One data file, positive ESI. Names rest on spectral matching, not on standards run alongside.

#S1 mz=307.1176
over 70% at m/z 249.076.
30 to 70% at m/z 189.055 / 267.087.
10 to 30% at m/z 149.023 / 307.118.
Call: Ion formula probably C16H19O6+. RT 12.9 min.
Peaks:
- 149.023: C8H5O3+
- 189.055: C11H9O3+
- 249.076: C13H13O5+ (C3H6O lost)
- 267.087: C13H15O6+ (C3H4 lost)
- 307.118: C16H19O6+ (precursor)

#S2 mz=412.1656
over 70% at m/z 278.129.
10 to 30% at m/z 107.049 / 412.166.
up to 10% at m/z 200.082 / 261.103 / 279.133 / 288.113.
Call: [M+H]+, C25H21N3O3, c1ccc(Cc2nc(-c3ccc(O)cc3)cnc2N=C(O)Cc2ccc(O)cc2)cc1, Coelenteramide [level 2]. Belongs to Benzenoids / Benzene and substituted derivatives. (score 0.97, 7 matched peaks). RT 12.9 min.
Peaks:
- 107.049: C7H7O+ hydroxybenzyl
- 200.082: C11H10N3O+
- 261.103: C17H13N2O+ from *c1ncc(-c2ccc(O)cc2)nc1Cc1ccccc1
- 278.129: C17H16N3O+
- 288.113: C18H14N3O+
- 412.166: C25H22N3O3+ (precursor)

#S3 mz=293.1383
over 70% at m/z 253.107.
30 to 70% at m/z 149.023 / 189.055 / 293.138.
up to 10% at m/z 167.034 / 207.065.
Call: Ion formula probably C16H21O5+. RT 12.7 min.
Peaks:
- 149.023: C8H5O3+
- 167.034: C8H7O4+
- 189.055: C11H9O3+
- 207.065: C11H11O4+ (C5H10O lost)
- 253.107: C13H17O5+ (C3H4 lost)
- 293.138: C16H21O5+ (precursor)

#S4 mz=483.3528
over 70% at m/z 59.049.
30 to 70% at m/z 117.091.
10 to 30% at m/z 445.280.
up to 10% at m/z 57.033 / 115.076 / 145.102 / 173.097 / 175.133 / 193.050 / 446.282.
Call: Formula C24H50O9, ion [M+H]+. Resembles PPG (8) (CC(O)COC(C)COC(C)COC(C)COC(C)COC(C)COC(C)COC(C)CO) but not peak for peak; possibly an isomer. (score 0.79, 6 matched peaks). RT 13.0 min.
Peaks:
- 57.033: C3H5O+
- 59.049: C3H7O+
- 115.076: C6H11O2+
- 117.091: C6H13O2+
- 175.133: C9H19O3+

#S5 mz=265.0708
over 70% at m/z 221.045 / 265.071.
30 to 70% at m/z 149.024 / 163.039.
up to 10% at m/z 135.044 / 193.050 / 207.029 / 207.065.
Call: The ion is C13H13O6+. RT 12.8 min.
Peaks:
- 135.044: C8H7O2+
- 149.024: C8H5O3+
- 163.039: C9H7O3+
- 207.029: C10H7O5+ (C3H6O lost)
- 207.065: C11H11O4+ (C2H2O2 lost)
- 221.045: C11H9O5+ (C2H4O lost)
- 265.071: C13H13O6+ (precursor)

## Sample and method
Source given for the study: environmental samples
MS platform: Q Exactive
Preparation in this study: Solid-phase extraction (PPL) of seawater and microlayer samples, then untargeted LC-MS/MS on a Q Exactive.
Material: total organic matter
Extract: solid-phase extraction (PPL)
Setting: seaspray mesocosm
Dataset: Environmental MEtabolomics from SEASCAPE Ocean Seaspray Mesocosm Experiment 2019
